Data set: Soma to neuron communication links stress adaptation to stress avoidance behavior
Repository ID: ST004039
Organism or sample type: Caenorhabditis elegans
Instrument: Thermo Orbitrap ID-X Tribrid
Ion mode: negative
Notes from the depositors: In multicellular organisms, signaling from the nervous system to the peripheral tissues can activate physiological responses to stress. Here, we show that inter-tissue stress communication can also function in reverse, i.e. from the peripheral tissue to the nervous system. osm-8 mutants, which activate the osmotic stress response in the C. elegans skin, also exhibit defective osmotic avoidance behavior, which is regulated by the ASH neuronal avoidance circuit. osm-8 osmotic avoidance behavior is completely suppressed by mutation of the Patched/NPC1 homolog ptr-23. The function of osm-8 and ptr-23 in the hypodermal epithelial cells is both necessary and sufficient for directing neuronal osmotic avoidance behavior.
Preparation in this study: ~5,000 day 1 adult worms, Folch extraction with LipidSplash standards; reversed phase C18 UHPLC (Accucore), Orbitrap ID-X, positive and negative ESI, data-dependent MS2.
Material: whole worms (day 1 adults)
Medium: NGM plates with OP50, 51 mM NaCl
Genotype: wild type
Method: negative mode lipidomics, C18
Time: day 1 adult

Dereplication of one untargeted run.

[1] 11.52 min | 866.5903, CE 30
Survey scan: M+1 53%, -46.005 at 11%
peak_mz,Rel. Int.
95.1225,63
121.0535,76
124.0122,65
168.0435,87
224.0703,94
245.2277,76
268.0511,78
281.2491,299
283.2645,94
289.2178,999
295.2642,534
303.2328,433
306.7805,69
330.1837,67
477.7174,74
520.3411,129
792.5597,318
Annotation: The ion is C48H85NO10P-.
Fragment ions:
- m/z 520.3411 C26H51NO7P-
- m/z 330.1837 C16H29NO4P-
- m/z 303.2328 C20H31O2-
- m/z 295.2642 C19H35O2-
- m/z 289.2178 C19H29O2-
- m/z 283.2645 C18H35O2-
- m/z 281.2491 C18H33O2-
- m/z 245.2277 C18H29-
- m/z 224.0703 C7H15NO5P-
- m/z 168.0435 C4H11NO4P-

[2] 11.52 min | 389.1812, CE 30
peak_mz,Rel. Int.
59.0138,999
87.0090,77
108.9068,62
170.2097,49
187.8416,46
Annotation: The ion is C18H29O9-.
Fragment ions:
- m/z 87.0090 C3H3O3-
- m/z 59.0138 C2H3O2-

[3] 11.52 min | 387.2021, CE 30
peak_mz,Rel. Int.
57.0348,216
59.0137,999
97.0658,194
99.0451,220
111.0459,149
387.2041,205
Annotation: The ion is C19H31O8-.
Fragment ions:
- m/z 387.2041 C19H31O8- precursor
- m/z 111.0459 C6H7O2-
- m/z 99.0451 C5H7O2-
- m/z 97.0658 C6H9O-
- m/z 59.0137 C2H3O2-
- m/z 57.0348 C3H5O-

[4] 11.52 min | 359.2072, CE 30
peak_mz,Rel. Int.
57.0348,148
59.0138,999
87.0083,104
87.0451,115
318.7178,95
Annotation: The ion is C18H31O7-.
Fragment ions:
- m/z 87.0451 C4H7O2-
- m/z 87.0083 C3H3O3-
- m/z 59.0138 C2H3O2-
- m/z 57.0348 C3H5O-

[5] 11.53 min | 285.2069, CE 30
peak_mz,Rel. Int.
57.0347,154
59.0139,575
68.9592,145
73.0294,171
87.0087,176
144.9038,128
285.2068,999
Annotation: The ion is C16H29O4-.
Fragment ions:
- m/z 285.2068 C16H29O4- precursor
- m/z 87.0087 C3H3O3-
- m/z 73.0294 C3H5O2-
- m/z 59.0139 C2H3O2-
- m/z 57.0347 C3H5O-

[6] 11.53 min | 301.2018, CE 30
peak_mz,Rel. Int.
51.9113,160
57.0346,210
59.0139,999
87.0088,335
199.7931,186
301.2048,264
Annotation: The ion is C16H29O5-.
Fragment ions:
- m/z 301.2048 C16H29O5- precursor
- m/z 87.0088 C3H3O3-
- m/z 59.0139 C2H3O2-
- m/z 57.0346 C3H5O-

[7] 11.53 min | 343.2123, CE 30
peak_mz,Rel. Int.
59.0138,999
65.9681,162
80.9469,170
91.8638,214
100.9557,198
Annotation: The ion is C18H31O6-.
Fragment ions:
- m/z 59.0138 C2H3O2-

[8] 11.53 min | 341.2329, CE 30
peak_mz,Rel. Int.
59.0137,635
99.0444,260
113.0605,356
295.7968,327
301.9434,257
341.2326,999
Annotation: The ion is C19H33O5-.
Fragment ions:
- m/z 341.2326 C19H33O5- precursor
- m/z 113.0605 C6H9O2-
- m/z 99.0444 C5H7O2-
- m/z 59.0137 C2H3O2-
